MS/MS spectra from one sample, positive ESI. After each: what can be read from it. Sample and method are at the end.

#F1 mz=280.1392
263.1319=13 / 262.1284=100 = C11H20NO6+ (loss of H2O) / 246.0793=12 / 244.1179=42 = C11H18NO5+ (loss of 2 H2O) / 216.1230=44 = C10H18NO4+ (loss of CH2O2 + H2O) / 196.0972=14 = C10H14NO3+ (loss of CH8O4)
130.0865=16 = C6H12NO2+ / 118.0864=19 = C5H12NO2+ / 84.0808=14 = C5H10N+ / 72.0810=20 = C4H10N+
Call: C11H22NO7+; most likely C11H21NO7 as [M+H]+. No structure assigned. Observed at 19 s.
Candidates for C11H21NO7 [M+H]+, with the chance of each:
CC(C)C(NCC(=O)C(O)C(O)C(O)CO)C(=O)O (12%)
N-(1-Deoxy-1-fructosyl)valine, CC(C)C(NCC1(O)OC(CO)C(O)C1O)C(=O)O (8%)
N-(1-deoxy-fructopyranos-1-yl)-valine betaine, CC(C)C(NCC1(O)OCC(O)C(O)C1O)C(=O)O (6%)
CC(C)C(NC(C=O)C(O)C(O)C(O)CO)C(=O)O (5%)
none of these (69%)

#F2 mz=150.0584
150.0584=12 = precursor / 134.0354=4 / 133.0320=75 = C5H9O2S+ (loss of NH3) / 105.0562=5 / 104.0529=100 = C4H10NS+ (loss of CH2O2) / 102.0550=28 = C4H8NO2+ (loss of CH4S)
87.0263=11 = C4H7S+ (loss of CH5NO2) / 74.0602=9 = C3H8NO+ (loss of C2H4OS) / 61.0110=32 = C2H5S+ (loss of C3H7NO2) / 56.0499=100 = C3H6N+ (loss of C2H6O2S)
Call: Methionine, C5H11NO2S, [M+H]+, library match (level 2). SMILES NC(CCSC)C(=O)O. Observed at 19 s.

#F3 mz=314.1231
297.1162=18 / 296.1127=100 = C14H18NO6+ (loss of H2O) / 278.1021=51 = C14H16NO5+ (loss of 2 H2O) / 268.1177=12 = C13H18NO5+ (loss of CH2O2) / 251.1106=12 / 250.1072=71 = C13H16NO4+ (loss of CH2O2 + H2O)
165.0547=26 = C9H9O3+ / 136.0759=22 = C8H10NO+ / 123.0441=12 = C7H7O2+ / 114.0551=15 = C5H8NO2+
Call: C14H20NO7+; most likely C14H19NO7 as [M+H]+. No structure assigned. Likely class: Carboxylic acids and derivatives. Observed at 23 s.
Candidates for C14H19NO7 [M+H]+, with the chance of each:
O=C(O)C(Cc1ccc(O)cc1)NCC1(O)OCC(O)C1O (in silico) (13%)
O=C(O)C(Cc1ccc(O)cc1)NCC(=O)C(O)C(O)CO (in silico) (6%)
none of these (81%)

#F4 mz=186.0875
186.0876=52 = precursor / 165.0067=5 / 158.0924=5 = C6H12N3O2+ (loss of CO) / 140.0821=8 = C6H10N3O+ (loss of CH2O2) / 116.0707=100 = C5H10NO2+ (loss of C2H2N2O) / 87.0553=4
84.0808=7 = C5H10N+ / 84.0445=6 = C4H6NO+ / 79.0214=4 / 70.0654=16 = C4H8N+
Call: Tentative composition C7H12N3O3+. Observed at 18 s.

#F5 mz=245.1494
245.1496=100 = precursor / 229.1183=40 = C10H17N2O4+ (loss of CH4) / 228.1342=27 / 200.1285=22 = C10H18NO3+ (loss of CH3NO) / 183.1131=55 = C9H15N2O2+ (loss of C2H6O2) / 129.1024=11 = C6H13N2O+
118.0864=26 = C5H12NO2+ / 86.0965=68 = C5H12N+ / 84.0445=21 = C4H6NO+ / 72.0811=31 = C4H10N+
Call: C11H21N2O4+; most likely C11H20N2O4 as [M+H]+. No structure assigned. Likely class: Carboxylic acids and derivatives. Observed at 21 s.

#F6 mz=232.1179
232.1181=29 = precursor / 214.1075=26 = C10H16NO4+ (loss of H2O) / 186.1127=73 = C9H16NO3+ (loss of CH2O2) / 168.1019=20 = C9H14NO2+ (loss of CH2O2 + H2O) / 116.0707=27 = C5H10NO2+ / 88.0757=26 = C4H10NO+
86.0965=75 = C5H12N+ / 84.0808=26 = C5H10N+ / 72.0810=100 = C4H10N+ / 70.0654=19 = C4H8N+
Call: The ion is C10H18NO5+. Observed at 18 s.

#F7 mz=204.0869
186.0763=100 = C8H12NO4+ (loss of H2O) / 142.0501=41 = C6H8NO3+ (loss of C2H6O2) / 138.0552=39 = C7H8NO2+ (loss of CH6O3) / 130.0501=61 = C5H8NO3+ (loss of C3H6O2) / 116.0707=33 = C5H10NO2+ (loss of C3H4O3) / 90.0549=41 = C3H8NO2+
85.0285=89 = C4H5O2+ / 84.0808=39 = C5H10N+ / 84.0445=68 = C4H6NO+ / 60.0448=38 = C2H6NO+
Call: The ion is C8H14NO5+. Observed at 18 s.

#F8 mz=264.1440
247.1369=12 / 246.1335=82 = C11H20NO5+ (loss of H2O) / 229.1264=7 / 228.1229=49 = C11H18NO4+ (loss of 2 H2O) / 218.1386=24 = C10H20NO4+ (loss of CH2O2) / 201.1318=13
200.1285=100 = C10H18NO3+ (loss of CH2O2 + H2O) / 182.1178=16 = C10H16NO2+ (loss of CH6O4) / 131.0579=17 / 86.0965=25 = C5H12N+
Call: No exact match. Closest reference: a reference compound, CC(C)CC(NC(C=O)C(O)C(O)C(O)CO)C(=O)O ([M+H]+ 294.1547), shifted by -30.0106 (-CH2O). (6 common, 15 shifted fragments) Likely C11H21NO6, observed as [M+H]+. The formula is firmer than the structure. Observed at 24 s.

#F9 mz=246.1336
246.1335=21 = precursor / 228.1231=27 = C11H18NO4+ (loss of H2O) / 200.1285=64 = C10H18NO3+ (loss of CH2O2) / 183.1132=20 / 182.1178=15 = C10H16NO2+ (loss of CH2O2 + H2O) / 131.0579=19
118.0863=12 = C5H12NO2+ / 86.0965=100 = C5H12N+ / 84.0444=11 = C4H6NO+ / 72.0810=14 = C4H10N+
Call: The ion is C11H20NO5+. Likely class: Carboxylic acids and derivatives. Possibly an in-source product of F8. Observed at 24 s.

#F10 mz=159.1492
159.1491=46 = precursor / 143.1261=5 / 142.1228=51 = C8H16NO+ (loss of NH3) / 103.1229=4 = C5H15N2+ (*NCCCCCN) / 101.0597=7 / 87.0997=6
86.0964=100 = C5H12N+ (*CCCCCN) / 86.0601=10 = C4H8NO+ (*CNC(=O)CC) / 81.0171=9 / 79.0213=9
Call: Level 2: C3:0 Cadaverine | C8H18N2O | [M+H]+ | C(CCCN)CNC(=O)CC Regioisomers cannot be ruled out by MS2. Observed at 20 s.

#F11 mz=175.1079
159.0764=5 = C6H11N2O3+ (loss of CH4) / 130.1057=6 / 129.1024=82 = C6H13N2O+ (loss of CH2O2) / 119.0897=4 / 118.0863=71 = C5H12NO2+ (*NC(C(=O)O)C(C)C) / 114.0856=5
113.0822=60 / 73.0843=4 / 72.0810=100 = C4H10N+ valine immonium / 70.0654=6 = C4H8N+
Call: [M+H]+ of Gly-Val (C7H14N2O3); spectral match. CC(C)C(NC(=O)CN)C(=O)O A positional isomer or stereoisomer could give the same spectrum. Observed at 22 s.

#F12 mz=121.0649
121.0649=100 = precursor / 104.0576=3 / 103.0542=29 = C8H7+ (loss of H2O) / 95.0491=15 = C6H7O+ (loss of C2H2) / 94.0732=3 / 93.0699=40 = C7H9+ (loss of CO)
92.0576=2 / 91.0542=24 = C7H7+ (loss of CH2O) / 79.0213=5 / 74.0602=2
Call: The ion is C8H9O+. Observed at 22 s.

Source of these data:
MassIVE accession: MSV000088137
